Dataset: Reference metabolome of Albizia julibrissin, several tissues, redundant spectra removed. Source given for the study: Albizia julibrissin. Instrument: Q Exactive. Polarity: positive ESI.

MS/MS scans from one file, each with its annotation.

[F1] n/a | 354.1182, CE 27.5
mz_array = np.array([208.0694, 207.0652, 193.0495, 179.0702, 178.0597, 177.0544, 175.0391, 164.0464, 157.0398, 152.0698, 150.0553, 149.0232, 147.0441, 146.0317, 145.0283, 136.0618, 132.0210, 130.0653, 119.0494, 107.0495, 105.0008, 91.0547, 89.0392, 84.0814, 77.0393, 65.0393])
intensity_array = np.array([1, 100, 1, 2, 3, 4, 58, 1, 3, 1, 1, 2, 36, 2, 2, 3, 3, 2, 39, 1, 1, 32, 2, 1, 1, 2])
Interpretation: Ion formula C16H20NO8+; adduct and structure open.
Peaks: 207.0652 C11H11O4+ loss of C5H9NO4 | 175.0391 C10H7O3+ loss of C6H13NO5 | 147.0441 C9H7O2+ | 119.0494 C8H7O+ | 91.0547 C7H7+

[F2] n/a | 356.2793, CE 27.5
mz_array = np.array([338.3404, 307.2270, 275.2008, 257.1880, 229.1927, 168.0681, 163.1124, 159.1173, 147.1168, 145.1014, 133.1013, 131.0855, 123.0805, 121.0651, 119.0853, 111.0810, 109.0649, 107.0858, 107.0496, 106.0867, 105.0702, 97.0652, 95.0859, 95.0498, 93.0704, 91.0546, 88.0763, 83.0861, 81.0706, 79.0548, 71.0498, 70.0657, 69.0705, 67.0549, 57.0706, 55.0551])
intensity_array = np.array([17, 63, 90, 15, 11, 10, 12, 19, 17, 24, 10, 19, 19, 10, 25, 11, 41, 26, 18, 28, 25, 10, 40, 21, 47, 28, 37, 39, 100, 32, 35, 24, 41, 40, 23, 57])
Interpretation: Ion formula C20H38NO4+; adduct and structure open.
Peaks: 307.2270 C19H31O3+ loss of CH7NO | 275.2008 C18H27O2+ loss of C2H11NO2 | 163.1124 C11H15O+ loss of C9H23NO3 | 159.1173 C12H15+ loss of C8H23NO4 | 147.1168 C11H15+ | 145.1014 C11H13+ | 133.1013 C10H13+ | 131.0855 C10H11+ | 123.0805 C8H11O+ | 121.0651 C8H9O+ | 119.0853 C9H11+ | 111.0810 C7H11O+ | 109.0649 C7H9O+ | 107.0858 C8H11+ | 107.0496 C7H7O+ | 105.0702 C8H9+ | 97.0652 C6H9O+ | 95.0859 C7H11+ | 95.0498 C6H7O+ | 93.0704 C7H9+ | 91.0546 C7H7+ | 83.0861 C6H11+ | 81.0706 C6H9+ | 79.0548 C6H7+ | 71.0498 C4H7O+ | 69.0705 C5H9+ | 67.0549 C5H7+ | 57.0706 C4H9+ | 55.0551 C4H7+

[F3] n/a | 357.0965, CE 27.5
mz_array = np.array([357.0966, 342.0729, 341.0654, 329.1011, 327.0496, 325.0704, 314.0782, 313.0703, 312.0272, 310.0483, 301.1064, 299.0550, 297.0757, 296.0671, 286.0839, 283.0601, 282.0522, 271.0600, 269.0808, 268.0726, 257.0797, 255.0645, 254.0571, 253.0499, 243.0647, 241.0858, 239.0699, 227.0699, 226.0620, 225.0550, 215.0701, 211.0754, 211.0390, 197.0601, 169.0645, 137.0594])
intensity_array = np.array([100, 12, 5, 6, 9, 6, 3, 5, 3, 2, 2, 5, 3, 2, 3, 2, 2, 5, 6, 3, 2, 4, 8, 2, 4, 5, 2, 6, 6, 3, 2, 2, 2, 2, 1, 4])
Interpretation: Ion C19H17O7+, likely [M+H]+ of C19H16O7; structure open.
Peaks: 357.0966 C19H17O7+ (precursor) | 342.0729 C18H14O7+• | 341.0654 C18H13O7+ loss of CH4 | 327.0496 C17H11O7+ loss of C2H6 | 325.0704 C18H13O6+ loss of CH4O | 314.0782 C17H14O6+• | 313.0703 C17H13O6+ loss of C2H4O | 310.0483 C17H10O6+• | 301.1064 C17H17O5+ loss of C2O2 | 299.0550 C16H11O6+ loss of C3H6O | 297.0757 C17H13O5+ loss of C2H4O2 | 286.0839 C16H14O5+• | 283.0601 C16H11O5+ loss of C3H6O2 | 282.0522 C16H10O5+• | 271.0600 C15H11O5+ loss of C4H6O2 | 269.0808 C16H13O4+ loss of C3H4O3 | 268.0726 C16H12O4+• | 255.0645 C15H11O4+ loss of C4H6O3 | 254.0571 C15H10O4+• | 253.0499 C15H9O4+ loss of C4H8O3 | 243.0647 C14H11O4+ loss of C5H6O3 | 241.0858 C15H13O3+ loss of C4H4O4 | 239.0699 C15H11O3+ loss of C4H6O4 | 227.0699 C14H11O3+ loss of C5H6O4 | 226.0620 C14H10O3+• | 225.0550 C14H9O3+ loss of C5H8O4 | 215.0701 C13H11O3+ loss of C6H6O4 | 211.0754 C14H11O2+ loss of C5H6O5 | 211.0390 C13H7O3+ loss of C6H10O4 | 197.0601 C13H9O2+ loss of C6H8O5 | 169.0645 C12H9O+ loss of C7H8O6 | 137.0594 C8H9O2+
Candidates for C19H16O7 [M+H]+, with the chance of each: COc1cc(OC)c2c3c(c(=O)oc2c1)-c1cc(OC)c(O)cc1CO3, p=12% | COc1cc(OC)c2c3c(c(=O)oc2c1)-c1cc(O)c(OC)cc1CO3, p=11% | something else, p=77%

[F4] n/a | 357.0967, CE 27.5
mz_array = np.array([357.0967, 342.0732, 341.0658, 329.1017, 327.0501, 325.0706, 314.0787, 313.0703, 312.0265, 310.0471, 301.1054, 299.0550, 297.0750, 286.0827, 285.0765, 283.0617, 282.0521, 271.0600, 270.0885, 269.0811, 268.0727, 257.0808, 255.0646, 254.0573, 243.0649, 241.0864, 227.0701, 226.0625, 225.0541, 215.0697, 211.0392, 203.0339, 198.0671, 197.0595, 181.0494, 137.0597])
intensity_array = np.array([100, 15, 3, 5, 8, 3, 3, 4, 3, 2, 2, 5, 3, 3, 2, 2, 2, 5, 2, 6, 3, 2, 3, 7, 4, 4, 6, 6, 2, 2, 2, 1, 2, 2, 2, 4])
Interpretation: Ion C19H17O7+, likely [M+H]+ of C19H16O7; structure open.
Peaks: 357.0967 C19H17O7+ (precursor) | 342.0732 C18H14O7+• | 341.0658 C18H13O7+ loss of CH4 | 329.1017 C18H17O6+ loss of CO | 327.0501 C17H11O7+ loss of C2H6 | 325.0706 C18H13O6+ loss of CH4O | 314.0787 C17H14O6+• | 313.0703 C17H13O6+ loss of C2H4O | 310.0471 C17H10O6+• | 299.0550 C16H11O6+ loss of C3H6O | 297.0750 C17H13O5+ loss of C2H4O2 | 285.0765 C16H13O5+ loss of C3H4O2 | 282.0521 C16H10O5+• | 271.0600 C15H11O5+ loss of C4H6O2 | 270.0885 C16H14O4+• | 269.0811 C16H13O4+ loss of C3H4O3 | 268.0727 C16H12O4+• | 257.0808 C15H13O4+ loss of C4H4O3 | 255.0646 C15H11O4+ loss of C4H6O3 | 254.0573 C15H10O4+• | 243.0649 C14H11O4+ loss of C5H6O3 | 241.0864 C15H13O3+ loss of C4H4O4 | 227.0701 C14H11O3+ loss of C5H6O4 | 226.0625 C14H10O3+• | 225.0541 C14H9O3+ loss of C5H8O4 | 215.0697 C13H11O3+ loss of C6H6O4 | 211.0392 C13H7O3+ loss of C6H10O4 | 203.0339 C11H7O4+ loss of C8H10O3 | 198.0671 C13H10O2+• | 197.0595 C13H9O2+ loss of C6H8O5 | 181.0494 C9H9O4+ loss of C10H8O3 | 137.0597 C8H9O2+
Candidates for C19H16O7 [M+H]+, with the chance of each: COc1cc(OC)c2c3c(c(=O)oc2c1)-c1cc(OC)c(O)cc1CO3, p=12% | COc1cc(OC)c2c3c(c(=O)oc2c1)-c1cc(O)c(OC)cc1CO3, p=11% | something else, p=77%

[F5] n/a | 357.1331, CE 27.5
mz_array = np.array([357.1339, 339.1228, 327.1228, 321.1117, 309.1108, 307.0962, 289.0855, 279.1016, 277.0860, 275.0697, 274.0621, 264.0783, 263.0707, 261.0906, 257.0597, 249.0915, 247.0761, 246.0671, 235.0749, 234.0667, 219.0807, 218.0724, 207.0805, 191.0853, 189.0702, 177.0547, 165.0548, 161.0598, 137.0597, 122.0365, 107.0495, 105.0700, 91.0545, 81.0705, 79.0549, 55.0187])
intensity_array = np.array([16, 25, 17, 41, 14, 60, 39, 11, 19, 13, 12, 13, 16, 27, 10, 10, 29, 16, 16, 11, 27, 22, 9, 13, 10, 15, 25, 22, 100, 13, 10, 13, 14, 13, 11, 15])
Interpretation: Ion formula C20H21O6+; adduct and structure open.
Peaks: 357.1339 C20H21O6+ (precursor) | 339.1228 C20H19O5+ loss of H2O | 327.1228 C19H19O5+ loss of CH2O | 321.1117 C20H17O4+ loss of 2 H2O | 307.0962 C19H15O4+ loss of CH6O2 | 289.0855 C19H13O3+ loss of CH8O3 | 279.1016 C18H15O3+ loss of C2H6O3 | 277.0860 C18H13O3+ loss of C2H8O3 | 275.0697 C18H11O3+ loss of C2H10O3 | 274.0621 C18H10O3+• | 264.0783 C17H12O3+• | 263.0707 C17H11O3+ loss of C3H10O3 | 261.0906 C18H13O2+ loss of C2H8O4 | 249.0915 C17H13O2+ loss of C3H8O4 | 247.0761 C17H11O2+ loss of C3H10O4 | 246.0671 C17H10O2+• | 235.0749 C16H11O2+ loss of C4H10O4 | 234.0667 C16H10O2+• | 219.0807 C16H11O+ loss of C4H10O5 | 218.0724 C16H10O+• | 207.0805 C15H11O+ loss of C5H10O5 | 191.0853 C15H11+ loss of C5H10O6 | 189.0702 C15H9+ loss of C5H12O6 | 177.0547 C10H9O3+ loss of C10H12O3 | 165.0548 C9H9O3+ loss of C11H12O3 | 161.0598 C10H9O2+ loss of C10H12O4 | 137.0597 C8H9O2+ | 122.0365 C7H6O2+• | 107.0495 C7H7O+ | 105.0700 C8H9+ | 91.0545 C7H7+ | 81.0705 C6H9+ | 79.0549 C6H7+ | 55.0187 C3H3O+

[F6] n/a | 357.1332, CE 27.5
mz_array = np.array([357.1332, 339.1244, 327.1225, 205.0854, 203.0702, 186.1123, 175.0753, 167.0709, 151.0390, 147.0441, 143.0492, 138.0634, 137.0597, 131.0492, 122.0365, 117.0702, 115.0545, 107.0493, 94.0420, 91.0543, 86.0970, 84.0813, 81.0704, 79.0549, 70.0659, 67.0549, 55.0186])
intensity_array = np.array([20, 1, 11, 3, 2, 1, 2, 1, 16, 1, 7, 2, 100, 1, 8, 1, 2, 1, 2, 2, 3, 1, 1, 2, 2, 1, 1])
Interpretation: Ion formula C20H21O6+; adduct and structure open.
Peaks: 357.1332 C20H21O6+ (precursor) | 327.1225 C19H19O5+ loss of CH2O | 151.0390 C8H7O3+ | 143.0492 C10H7O+ | 137.0597 C8H9O2+
Candidates, with the chance of each: Pluviatilol, COc1cc(C2OCC3C(c4ccc5c(c4)OCO5)OCC23)ccc1O as [M+H]+, p=30% | 6-hydroxypinoresinol, COc1cc(C2OCC3C2COC3(O)c2ccc(O)c(OC)c2)ccc1O as [M+H-H2O]+, p=22% | 4alpha-hydroxypinoresinol, COc1cc(C2OC(O)C3C(c4ccc(O)c(OC)c4)OCC23)ccc1O as [M+H-H2O]+, p=8% | COc1cc(C2OCC3(OC3c3ccc(O)c(OC)c3)C2CO)ccc1O as [M+H-H2O]+, p=5% | something else, p=35%

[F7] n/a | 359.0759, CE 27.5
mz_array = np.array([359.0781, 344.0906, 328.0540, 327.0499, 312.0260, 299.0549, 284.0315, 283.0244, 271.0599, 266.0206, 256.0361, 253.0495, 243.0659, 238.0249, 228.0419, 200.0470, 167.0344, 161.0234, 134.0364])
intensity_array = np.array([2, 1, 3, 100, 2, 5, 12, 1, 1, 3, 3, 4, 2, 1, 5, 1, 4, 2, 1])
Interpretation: Ion C18H15O8+, likely [M+H]+ of C18H14O8; structure open. Class: Isoflavonoids.
Peaks: 359.0781 C18H15O8+ (precursor) | 327.0499 C17H11O7+ loss of CH4O | 299.0549 C16H11O6+ loss of C2H4O2 | 284.0315 C15H8O6+• | 167.0344 C8H7O4+ loss of C10H8O4
Candidates for C18H14O8 [M+H]+, with the chance of each: COc1cc(O)c2c(=O)c3c(oc2c1)C(OC)Oc1c-3ccc(O)c1O (in silico), p=18% | COC(=O)c1c(O)cc2c(c1C)C(=O)c1c(cc(O)c(OC)c1O)C2=O, p=4% | something else, p=78%

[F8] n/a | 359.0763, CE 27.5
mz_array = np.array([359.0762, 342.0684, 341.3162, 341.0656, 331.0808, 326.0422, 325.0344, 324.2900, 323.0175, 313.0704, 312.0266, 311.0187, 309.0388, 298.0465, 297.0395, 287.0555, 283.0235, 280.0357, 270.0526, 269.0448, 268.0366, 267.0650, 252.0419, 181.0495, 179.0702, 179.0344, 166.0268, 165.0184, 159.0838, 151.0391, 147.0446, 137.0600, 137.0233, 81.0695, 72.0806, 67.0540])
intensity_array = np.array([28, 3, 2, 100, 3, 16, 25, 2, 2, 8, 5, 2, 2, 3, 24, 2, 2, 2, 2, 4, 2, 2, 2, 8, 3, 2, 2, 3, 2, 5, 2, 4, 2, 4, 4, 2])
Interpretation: Ion C18H15O8+, likely [M+H]+ of C18H14O8; structure open.
Peaks: 359.0762 C18H15O8+ (precursor) | 341.0656 C18H13O7+ loss of H2O | 326.0422 C17H10O7+• | 325.0344 C17H9O7+ loss of CH6O | 313.0704 C17H13O6+ loss of CH2O2 | 297.0395 C16H9O6+ loss of C2H6O2 | 181.0495 C9H9O4+ loss of C9H6O4 | 151.0391 C8H7O3+ | 81.0695 C6H9+

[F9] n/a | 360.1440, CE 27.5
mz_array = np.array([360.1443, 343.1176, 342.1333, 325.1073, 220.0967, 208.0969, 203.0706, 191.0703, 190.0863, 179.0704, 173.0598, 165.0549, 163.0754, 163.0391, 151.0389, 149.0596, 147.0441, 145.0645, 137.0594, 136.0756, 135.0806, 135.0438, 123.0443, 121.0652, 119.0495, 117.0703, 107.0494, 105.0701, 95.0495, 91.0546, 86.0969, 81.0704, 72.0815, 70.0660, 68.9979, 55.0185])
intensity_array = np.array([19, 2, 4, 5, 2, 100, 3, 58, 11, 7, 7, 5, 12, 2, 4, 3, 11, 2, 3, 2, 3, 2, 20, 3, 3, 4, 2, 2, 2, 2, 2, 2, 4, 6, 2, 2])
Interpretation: Ion formula C19H22NO6+; adduct and structure open. Class: Flavonoids.
Peaks: 360.1443 C19H22NO6+ (precursor) | 342.1333 C19H20NO5+ loss of H2O | 325.1073 C19H17O5+ loss of H2O + NH3 | 208.0969 C11H14NO3+ loss of C8H8O3 | 191.0703 C11H11O3+ loss of C8H11NO3 | 190.0863 C11H12NO2+ loss of C8H10O4 | 179.0704 C10H11O3+ loss of C9H11NO3 | 173.0598 C11H9O2+ loss of C8H13NO4 | 165.0549 C9H9O3+ loss of C10H13NO3 | 163.0754 C10H11O2+ loss of C9H11NO4 | 147.0441 C9H7O2+ | 123.0443 C7H7O2+ | 70.0660 C4H8N+

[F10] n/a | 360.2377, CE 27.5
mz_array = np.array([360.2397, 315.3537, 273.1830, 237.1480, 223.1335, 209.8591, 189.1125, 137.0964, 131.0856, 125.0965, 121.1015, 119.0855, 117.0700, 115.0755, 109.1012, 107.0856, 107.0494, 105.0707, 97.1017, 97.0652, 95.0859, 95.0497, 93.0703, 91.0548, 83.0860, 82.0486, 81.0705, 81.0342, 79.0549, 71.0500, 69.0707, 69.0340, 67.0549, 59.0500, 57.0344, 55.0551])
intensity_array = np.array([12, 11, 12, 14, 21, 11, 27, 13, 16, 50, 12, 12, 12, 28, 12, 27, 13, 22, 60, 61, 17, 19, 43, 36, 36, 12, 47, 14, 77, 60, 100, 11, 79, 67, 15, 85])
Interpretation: Ion C18H34NO6+, likely [M+NH4]+ of C18H30O6; structure open.
Peaks: 360.2397 C18H34NO6+ (precursor) | 189.1125 C9H17O4+ loss of C9H17NO2 | 137.0964 C9H13O+ | 131.0856 C10H11+ | 125.0965 C8H13O+ | 121.1015 C9H13+ | 119.0855 C9H11+ | 117.0700 C9H9+ | 115.0755 C6H11O2+ | 109.1012 C8H13+ | 107.0856 C8H11+ | 107.0494 C7H7O+ | 105.0707 C8H9+ | 97.1017 C7H13+ | 97.0652 C6H9O+ | 95.0859 C7H11+ | 95.0497 C6H7O+ | 93.0703 C7H9+ | 91.0548 C7H7+ | 83.0860 C6H11+ | 81.0705 C6H9+ | 81.0342 C5H5O+ | 79.0549 C6H7+ | 71.0500 C4H7O+ | 69.0707 C5H9+ | 69.0340 C4H5O+ | 67.0549 C5H7+ | 59.0500 C3H7O+ | 57.0344 C3H5O+ | 55.0551 C4H7+

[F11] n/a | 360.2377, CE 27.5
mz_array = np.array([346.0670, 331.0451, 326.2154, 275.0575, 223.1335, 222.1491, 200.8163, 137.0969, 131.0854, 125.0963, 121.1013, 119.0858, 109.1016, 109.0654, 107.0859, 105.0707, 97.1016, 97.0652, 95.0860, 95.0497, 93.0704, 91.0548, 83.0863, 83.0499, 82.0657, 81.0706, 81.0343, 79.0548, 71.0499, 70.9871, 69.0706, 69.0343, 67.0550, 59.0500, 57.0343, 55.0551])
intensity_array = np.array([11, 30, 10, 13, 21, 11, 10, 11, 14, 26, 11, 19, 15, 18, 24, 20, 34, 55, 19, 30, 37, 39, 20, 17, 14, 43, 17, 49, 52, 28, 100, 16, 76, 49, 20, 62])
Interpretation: Ion C18H34NO6+, likely [M+NH4]+ of C18H30O6; structure open.
Peaks: 137.0969 C9H13O+ | 131.0854 C10H11+ | 125.0963 C8H13O+ | 121.1013 C9H13+ | 119.0858 C9H11+ | 109.1016 C8H13+ | 109.0654 C7H9O+ | 107.0859 C8H11+ | 105.0707 C8H9+ | 97.1016 C7H13+ | 97.0652 C6H9O+ | 95.0860 C7H11+ | 95.0497 C6H7O+ | 93.0704 C7H9+ | 91.0548 C7H7+ | 83.0863 C6H11+ | 83.0499 C5H7O+ | 81.0706 C6H9+ | 81.0343 C5H5O+ | 79.0548 C6H7+ | 71.0499 C4H7O+ | 69.0706 C5H9+ | 69.0343 C4H5O+ | 67.0550 C5H7+ | 59.0500 C3H7O+ | 57.0343 C3H5O+ | 55.0551 C4H7+

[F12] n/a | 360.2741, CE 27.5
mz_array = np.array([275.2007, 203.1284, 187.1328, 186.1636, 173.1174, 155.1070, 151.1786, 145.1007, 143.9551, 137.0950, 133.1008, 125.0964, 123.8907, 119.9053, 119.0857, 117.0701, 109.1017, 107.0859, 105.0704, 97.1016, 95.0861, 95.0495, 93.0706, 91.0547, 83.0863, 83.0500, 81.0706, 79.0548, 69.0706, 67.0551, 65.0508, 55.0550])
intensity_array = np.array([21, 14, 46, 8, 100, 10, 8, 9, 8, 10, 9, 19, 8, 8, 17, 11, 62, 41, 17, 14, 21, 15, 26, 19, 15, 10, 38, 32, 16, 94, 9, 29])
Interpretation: Ion C19H38NO5+, likely [M+NH4]+ of C19H34O5; structure open.
Peaks: 275.2007 C18H27O2+ loss of CH11NO3 | 203.1284 C10H19O4+ loss of C9H19NO | 187.1328 C10H19O3+ loss of C9H19NO2 | 173.1174 C9H17O3+ loss of C10H21NO2 | 155.1070 C9H15O2+ | 145.1007 C11H13+ | 133.1008 C10H13+ | 125.0964 C8H13O+ | 119.0857 C9H11+ | 117.0701 C9H9+ | 109.1017 C8H13+ | 107.0859 C8H11+ | 105.0704 C8H9+ | 97.1016 C7H13+ | 95.0861 C7H11+ | 95.0495 C6H7O+ | 93.0706 C7H9+ | 91.0547 C7H7+ | 83.0863 C6H11+ | 83.0500 C5H7O+ | 81.0706 C6H9+ | 79.0548 C6H7+ | 69.0706 C5H9+ | 67.0551 C5H7+ | 55.0550 C4H7+

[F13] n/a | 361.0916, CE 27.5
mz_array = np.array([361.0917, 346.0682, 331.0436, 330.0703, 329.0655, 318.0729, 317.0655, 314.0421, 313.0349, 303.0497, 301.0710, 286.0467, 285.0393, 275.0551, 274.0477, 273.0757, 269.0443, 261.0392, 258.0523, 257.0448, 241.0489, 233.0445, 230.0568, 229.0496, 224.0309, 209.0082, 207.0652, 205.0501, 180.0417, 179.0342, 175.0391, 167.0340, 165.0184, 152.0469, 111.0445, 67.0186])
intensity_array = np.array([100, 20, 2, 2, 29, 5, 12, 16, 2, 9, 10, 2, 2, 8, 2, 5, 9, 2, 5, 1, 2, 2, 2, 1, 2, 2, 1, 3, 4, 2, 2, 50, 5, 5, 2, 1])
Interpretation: Ion C18H17O8+, likely [M+H]+ of C18H16O8; structure open.
Peaks: 361.0917 C18H17O8+ (precursor) | 346.0682 C17H14O8+• | 329.0655 C17H13O7+ loss of CH4O | 317.0655 C16H13O7+ loss of C2H4O | 314.0421 C16H10O7+• | 313.0349 C16H9O7+ loss of C2H8O | 303.0497 C15H11O7+ loss of C3H6O | 301.0710 C16H13O6+ loss of C2H4O2 | 275.0551 C14H11O6+ loss of C4H6O2 | 273.0757 C15H13O5+ loss of C3H4O3 | 269.0443 C15H9O5+ loss of C3H8O3 | 233.0445 C12H9O5+ loss of C6H8O3 | 205.0501 C11H9O4+ loss of C7H8O4 | 167.0340 C8H7O4+ loss of C10H10O4 | 165.0184 C8H5O4+ loss of C10H12O4 | 152.0469 C8H8O3+•

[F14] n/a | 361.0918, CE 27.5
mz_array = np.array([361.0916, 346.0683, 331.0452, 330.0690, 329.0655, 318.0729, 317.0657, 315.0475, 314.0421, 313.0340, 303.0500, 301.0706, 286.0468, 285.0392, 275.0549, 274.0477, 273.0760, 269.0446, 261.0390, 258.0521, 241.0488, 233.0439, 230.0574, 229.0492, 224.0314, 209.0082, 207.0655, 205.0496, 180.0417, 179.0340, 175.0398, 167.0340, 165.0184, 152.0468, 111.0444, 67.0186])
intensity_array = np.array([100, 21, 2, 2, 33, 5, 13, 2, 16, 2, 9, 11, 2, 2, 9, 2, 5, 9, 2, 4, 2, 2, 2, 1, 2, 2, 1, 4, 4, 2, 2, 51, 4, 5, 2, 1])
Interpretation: Ion C18H17O8+, likely [M+H]+ of C18H16O8; structure open.
Peaks: 361.0916 C18H17O8+ (precursor) | 346.0683 C17H14O8+• | 329.0655 C17H13O7+ loss of CH4O | 318.0729 C16H14O7+• | 317.0657 C16H13O7+ loss of C2H4O | 314.0421 C16H10O7+• | 313.0340 C16H9O7+ loss of C2H8O | 303.0500 C15H11O7+ loss of C3H6O | 301.0706 C16H13O6+ loss of C2H4O2 | 275.0549 C14H11O6+ loss of C4H6O2 | 273.0760 C15H13O5+ loss of C3H4O3 | 269.0446 C15H9O5+ loss of C3H8O3 | 233.0439 C12H9O5+ loss of C6H8O3 | 205.0496 C11H9O4+ loss of C7H8O4 | 167.0340 C8H7O4+ loss of C10H10O4 | 165.0184 C8H5O4+ loss of C10H12O4 | 152.0468 C8H8O3+•

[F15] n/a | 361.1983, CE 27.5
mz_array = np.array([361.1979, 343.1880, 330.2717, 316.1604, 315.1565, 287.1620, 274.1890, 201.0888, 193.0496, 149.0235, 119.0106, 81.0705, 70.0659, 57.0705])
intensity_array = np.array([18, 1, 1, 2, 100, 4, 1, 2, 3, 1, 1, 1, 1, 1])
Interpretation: Ion C19H30NaO5+, likely [M+Na]+ of C19H30O5; structure open.
Peaks: 361.1979 C19H30NaO5+ (precursor) | 315.1565 C17H24NaO4+ loss of C2H6O

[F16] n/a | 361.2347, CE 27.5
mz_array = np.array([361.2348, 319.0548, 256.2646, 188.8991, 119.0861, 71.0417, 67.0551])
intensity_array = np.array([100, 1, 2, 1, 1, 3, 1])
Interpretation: Unknown.

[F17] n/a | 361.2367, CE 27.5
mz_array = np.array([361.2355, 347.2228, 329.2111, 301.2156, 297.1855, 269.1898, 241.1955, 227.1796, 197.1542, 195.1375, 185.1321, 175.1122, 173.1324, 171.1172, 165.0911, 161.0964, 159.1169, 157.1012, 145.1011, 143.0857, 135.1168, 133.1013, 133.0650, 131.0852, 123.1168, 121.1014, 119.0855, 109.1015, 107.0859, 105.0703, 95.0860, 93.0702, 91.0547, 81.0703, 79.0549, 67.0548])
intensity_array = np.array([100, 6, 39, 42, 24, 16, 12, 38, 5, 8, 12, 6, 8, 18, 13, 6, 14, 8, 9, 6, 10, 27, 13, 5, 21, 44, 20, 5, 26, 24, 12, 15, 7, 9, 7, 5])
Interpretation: Ion formula C22H33O4+; adduct and structure open.
Peaks: 361.2355 C22H33O4+ (precursor) | 347.2228 C21H31O4+ loss of CH2 | 329.2111 C21H29O3+ loss of CH4O | 301.2156 C20H29O2+ loss of C2H4O2 | 297.1855 C20H25O2+ loss of C2H8O2 | 269.1898 C19H25O+ loss of C3H8O3 | 241.1955 C18H25+ loss of C4H8O4 | 227.1796 C17H23+ loss of C5H10O4 | 197.1542 C12H21O2+ loss of C10H12O2 | 195.1375 C12H19O2+ loss of C10H14O2 | 185.1321 C14H17+ loss of C8H16O4 | 175.1122 C12H15O+ loss of C10H18O3 | 173.1324 C13H17+ loss of C9H16O4 | 171.1172 C13H15+ loss of C9H18O4 | 165.0911 C10H13O2+ loss of C12H20O2 | 161.0964 C11H13O+ | 159.1169 C12H15+ | 157.1012 C12H13+ | 145.1011 C11H13+ | 143.0857 C11H11+ | 135.1168 C10H15+ | 133.1013 C10H13+ | 133.0650 C9H9O+ | 131.0852 C10H11+ | 123.1168 C9H15+ | 121.1014 C9H13+ | 119.0855 C9H11+ | 109.1015 C8H13+ | 107.0859 C8H11+ | 105.0703 C8H9+ | 95.0860 C7H11+ | 93.0702 C7H9+ | 91.0547 C7H7+ | 81.0703 C6H9+ | 79.0549 C6H7+ | 67.0548 C5H7+
Candidates for C22H32O4 [M+H]+, with the chance of each: COC(=O)C1=CC23CCC4C(C)(C(=O)OC)CCCC4(C)C2CCC1C3, p=8% | C=C1CC23CC1CCC2C1C(C)CCC(C)(C(=O)OC)C1C3C(=O)OC, p=4% | C=C1CC23CC1CCC2C1(C)CCCC(C)(C(=O)OC)C1C3C(=O)OC, p=3% | something else, p=85%

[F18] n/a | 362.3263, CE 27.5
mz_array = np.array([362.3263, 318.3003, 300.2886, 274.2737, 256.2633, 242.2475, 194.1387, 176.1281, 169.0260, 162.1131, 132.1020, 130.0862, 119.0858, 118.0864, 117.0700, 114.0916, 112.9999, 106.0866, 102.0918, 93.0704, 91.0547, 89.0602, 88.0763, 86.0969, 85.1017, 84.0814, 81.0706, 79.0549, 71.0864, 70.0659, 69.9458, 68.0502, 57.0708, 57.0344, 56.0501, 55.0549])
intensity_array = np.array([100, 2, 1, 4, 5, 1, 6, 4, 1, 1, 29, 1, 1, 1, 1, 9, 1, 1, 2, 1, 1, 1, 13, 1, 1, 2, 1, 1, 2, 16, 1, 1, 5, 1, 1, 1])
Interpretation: Ion C20H44NO4+, likely [M]+ of C20H44NO4; structure open. Class: Organooxygen compounds.
Peaks: 362.3263 C20H44NO4+ (precursor) | 318.3003 C18H40NO3+ loss of C2H4O | 274.2737 C16H36NO2+ loss of C4H8O2 | 256.2633 C16H34NO+ loss of C4H10O3 | 242.2475 C15H32NO+ loss of C5H12O3 | 194.1387 C8H20NO4+ loss of C12H24 | 176.1281 C8H18NO3+ loss of C12H26O | 132.1020 C6H14NO2+ | 118.0864 C5H12NO2+ | 114.0916 C6H12NO+ | 102.0918 C5H12NO+ | 88.0763 C4H10NO+ | 84.0814 C5H10N+ | 71.0864 C5H11+ | 70.0659 C4H8N+ | 57.0708 C4H9+
Candidates for C20H44NO4 [M]+, with the chance of each: CCCCCCCCCCCC[N+](CCO)(CCO)CCOCCO (in silico), p=19% | something else, p=81%
